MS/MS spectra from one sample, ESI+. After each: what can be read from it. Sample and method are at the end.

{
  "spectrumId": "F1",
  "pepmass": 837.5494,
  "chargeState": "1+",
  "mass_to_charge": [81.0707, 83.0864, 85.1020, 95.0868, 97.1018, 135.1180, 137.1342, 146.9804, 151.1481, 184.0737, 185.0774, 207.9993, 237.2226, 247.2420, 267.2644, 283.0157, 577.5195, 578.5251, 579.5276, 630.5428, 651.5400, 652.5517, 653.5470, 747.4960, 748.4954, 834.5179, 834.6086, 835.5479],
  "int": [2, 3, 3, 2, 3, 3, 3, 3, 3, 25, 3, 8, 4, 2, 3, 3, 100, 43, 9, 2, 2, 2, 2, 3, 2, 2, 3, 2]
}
C43H82O13P+; most likely C43H81O13P as [M+H]+. No structure assigned. Class: Glycerophospholipids. Estimated probability 0.94. Observed at 7.3 min.
Assigned peaks: 577.5195 C37H69O4+

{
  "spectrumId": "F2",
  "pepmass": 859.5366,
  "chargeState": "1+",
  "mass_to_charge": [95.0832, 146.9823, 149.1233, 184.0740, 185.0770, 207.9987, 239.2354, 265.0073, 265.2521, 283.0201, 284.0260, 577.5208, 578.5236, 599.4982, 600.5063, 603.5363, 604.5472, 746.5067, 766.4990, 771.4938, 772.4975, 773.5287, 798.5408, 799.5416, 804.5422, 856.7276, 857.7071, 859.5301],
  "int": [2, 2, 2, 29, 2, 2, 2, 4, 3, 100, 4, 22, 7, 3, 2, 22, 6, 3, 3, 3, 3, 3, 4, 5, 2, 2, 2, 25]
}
C43H81NaO13P+; most likely C43H81O13P as [M+Na]+. No structure assigned. Class: Glycerophospholipids. Estimated probability 0.93. Observed at 7.5 min.

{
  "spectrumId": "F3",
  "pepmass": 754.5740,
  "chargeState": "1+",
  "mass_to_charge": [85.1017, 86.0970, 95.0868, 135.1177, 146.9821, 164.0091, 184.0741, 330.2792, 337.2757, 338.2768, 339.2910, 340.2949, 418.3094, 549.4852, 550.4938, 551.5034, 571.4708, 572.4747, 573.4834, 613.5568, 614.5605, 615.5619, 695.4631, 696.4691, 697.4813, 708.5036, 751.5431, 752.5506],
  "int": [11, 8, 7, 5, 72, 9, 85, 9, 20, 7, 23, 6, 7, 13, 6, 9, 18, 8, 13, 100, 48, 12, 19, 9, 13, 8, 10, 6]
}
Composition C43H81NO7P+; not identified further. Class: Glycerophospholipids. Estimated probability 0.97. Observed at 7.7 min.
Assigned peaks: 613.5568 C41H73O3+ (C2H8NO4P lost); 571.4708 C37H63O4+ (C6H18NO3P lost); 551.5034 C35H67O4+; 550.4938 C31H69NO4P+; 418.3094 C22H45NO4P+; 339.2910 C21H39O3+; 337.2757 C21H37O3+; 330.2792 C22H36NO+; 135.1177 C10H15+; 95.0868 C7H11+; 86.0970 C5H12N+; 85.1017 C6H13+

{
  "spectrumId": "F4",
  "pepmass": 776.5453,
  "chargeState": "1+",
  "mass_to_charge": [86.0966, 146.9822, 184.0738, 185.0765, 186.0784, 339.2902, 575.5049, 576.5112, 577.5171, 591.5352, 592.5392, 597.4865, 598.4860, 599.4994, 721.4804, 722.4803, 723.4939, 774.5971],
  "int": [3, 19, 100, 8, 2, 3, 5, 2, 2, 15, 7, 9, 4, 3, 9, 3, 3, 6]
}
C41H79NO10P+; most likely C41H78NO10P as [M+H]+. No structure assigned. Class: Glycerophospholipids. Estimated probability 0.94. Observed at 8.3 min.
Assigned peaks: 591.5352 C38H71O4+ (C3H8NO6P lost); 575.5049 C37H67O4+

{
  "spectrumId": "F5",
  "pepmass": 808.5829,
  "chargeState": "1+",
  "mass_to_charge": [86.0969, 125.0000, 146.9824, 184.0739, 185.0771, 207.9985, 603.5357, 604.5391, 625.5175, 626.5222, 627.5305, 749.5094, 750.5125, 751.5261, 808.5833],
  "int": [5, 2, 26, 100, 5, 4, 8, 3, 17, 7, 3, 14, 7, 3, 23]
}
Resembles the [M+Na]+ spectrum of PC 36:1 (m/z 810.5983); the precursor differs by -H2. Ion C44H84NNaO8P+, neutral C44H84NO8P. The scaffold is a hypothesis. Observed at 8.3 min.
Assigned peaks: 808.5833 precursor; 751.5261 C41H77NaO8P+ (C3H7N lost); 749.5094 C41H75NaO8P+ (C3H9N lost); 146.9824 C2H5NaO4P+

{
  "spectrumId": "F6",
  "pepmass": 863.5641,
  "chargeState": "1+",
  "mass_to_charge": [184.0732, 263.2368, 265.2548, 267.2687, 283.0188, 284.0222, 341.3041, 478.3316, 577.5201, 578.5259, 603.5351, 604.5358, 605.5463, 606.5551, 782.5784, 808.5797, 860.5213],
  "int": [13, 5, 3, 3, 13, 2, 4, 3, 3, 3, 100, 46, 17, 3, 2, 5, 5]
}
C45H84O13P+; most likely C45H83O13P as [M+H]+. No structure assigned. Class: Glycerophospholipids. Estimated probability 0.94. Observed at 8.6 min.
Assigned peaks: 603.5351 C39H71O4+; 283.0188 C15H8O4P+; 263.2368 C18H31O+

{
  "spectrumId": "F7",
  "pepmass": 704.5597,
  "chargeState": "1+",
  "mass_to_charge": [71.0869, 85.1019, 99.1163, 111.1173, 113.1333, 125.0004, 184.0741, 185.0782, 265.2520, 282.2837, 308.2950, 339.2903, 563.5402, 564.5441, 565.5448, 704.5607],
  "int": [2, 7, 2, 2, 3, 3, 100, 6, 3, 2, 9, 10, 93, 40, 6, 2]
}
Composition C39H79NO7P+; not identified further. Class: Glycerophospholipids. Estimated probability 0.99. Observed at 8.8 min.
Assigned peaks: 704.5607 precursor; 563.5402 C37H71O3+ (C2H8NO4P lost); 339.2903 C21H39O3+; 308.2950 C20H38NO+; 85.1019 C6H13+

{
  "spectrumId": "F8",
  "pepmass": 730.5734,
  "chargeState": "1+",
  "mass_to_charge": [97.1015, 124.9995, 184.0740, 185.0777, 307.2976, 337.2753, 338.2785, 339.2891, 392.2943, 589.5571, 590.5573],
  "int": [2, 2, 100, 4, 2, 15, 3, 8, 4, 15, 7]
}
Composition C41H81NO7P+; not identified further. Class: Glycerophospholipids. Estimated probability 0.99. Observed at 8.9 min.
Assigned peaks: 589.5571 C39H73O3+ (C2H8NO4P lost); 339.2891 C21H39O3+; 337.2753 C21H37O3+

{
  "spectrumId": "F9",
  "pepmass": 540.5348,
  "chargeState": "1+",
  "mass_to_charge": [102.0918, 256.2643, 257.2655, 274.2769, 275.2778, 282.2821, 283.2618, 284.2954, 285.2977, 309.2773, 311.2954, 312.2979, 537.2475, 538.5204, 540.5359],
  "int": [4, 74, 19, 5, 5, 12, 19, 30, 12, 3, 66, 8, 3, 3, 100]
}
Composition C34H70NO3+; not identified further. Estimated probability 0.99. Observed at 9.3 min.
Assigned peaks: 540.5359 precursor; 311.2954 C20H39O2+; 284.2954 C18H38NO+; 283.2618 C18H35O2+; 282.2821 C18H36NO+; 274.2769 C16H36NO2+; 256.2643 C16H34NO+; 102.0918 C5H12NO+

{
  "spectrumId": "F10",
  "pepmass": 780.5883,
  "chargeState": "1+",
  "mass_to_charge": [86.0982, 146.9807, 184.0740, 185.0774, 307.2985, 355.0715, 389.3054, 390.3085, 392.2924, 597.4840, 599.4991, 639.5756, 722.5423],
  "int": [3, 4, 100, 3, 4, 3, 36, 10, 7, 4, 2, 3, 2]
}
Composition C45H83NO7P+; not identified further. Class: Glycerophospholipids. Estimated probability 0.99. Observed at 9.9 min.
Assigned peaks: 389.3054 C25H41O3+

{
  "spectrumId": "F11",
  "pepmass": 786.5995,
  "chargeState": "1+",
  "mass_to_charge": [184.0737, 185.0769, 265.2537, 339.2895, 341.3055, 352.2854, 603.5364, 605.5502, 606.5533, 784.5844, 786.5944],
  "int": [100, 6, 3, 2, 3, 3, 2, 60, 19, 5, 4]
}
Level 3: PC 36:2 | C44H84NO8P | [M+H]+. Observed at 10.1 min.
Assigned peaks: 786.5944 precursor; 605.5502 C39H73O4+ (C5H12NO4P lost)

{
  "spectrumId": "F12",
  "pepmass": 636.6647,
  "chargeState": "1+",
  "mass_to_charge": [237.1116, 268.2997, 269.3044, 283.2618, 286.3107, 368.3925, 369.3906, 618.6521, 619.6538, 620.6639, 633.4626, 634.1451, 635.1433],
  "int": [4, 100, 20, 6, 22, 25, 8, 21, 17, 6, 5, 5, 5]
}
C42H86NO2+; most likely C42H85NO2 as [M+H]+. No structure assigned. Estimated probability 0.94. Observed at 10.1 min.
Assigned peaks: 618.6521 C42H84NO+ (H2O lost); 368.3925 C24H50NO+; 286.3107 C18H40NO+; 283.2618 C18H35O2+; 268.2997 C18H38N+
Structure candidates for C42H85NO2 [M+H]+, most likely first: 0.52 N-[(2S,3R)-3-hydroxyoctadecan-2-yl]tetracosanamide, CCCCCCCCCCCCCCCCCCCCCCCC(=O)NC(C)C(O)CCCCCCCCCCCCCCC; 0.05 N-(1-hydroxyoctadecan-2-yl)tetracosanamide, CCCCCCCCCCCCCCCCCCCCCCCC(=O)NC(CO)CCCCCCCCCCCCCCCC; 0.43 none of these

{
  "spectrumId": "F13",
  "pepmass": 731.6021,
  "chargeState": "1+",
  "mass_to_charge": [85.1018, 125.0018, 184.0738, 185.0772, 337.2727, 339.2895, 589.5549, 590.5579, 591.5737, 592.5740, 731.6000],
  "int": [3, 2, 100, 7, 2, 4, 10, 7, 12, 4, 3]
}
Level 3: SM 36:1;O2 | C41H83N2O6P | [M+H]+. Observed at 10.3 min.
Assigned peaks: 731.6000 precursor; 339.2895 C21H39O3+

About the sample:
Sample origin: Homo sapiens
MS platform: maXis
Run type: standard
Material: standard mix
Extract: methanol
Dataset: SEED - Saliva Metabolomics
Keywords: SEED, Saliva
Repository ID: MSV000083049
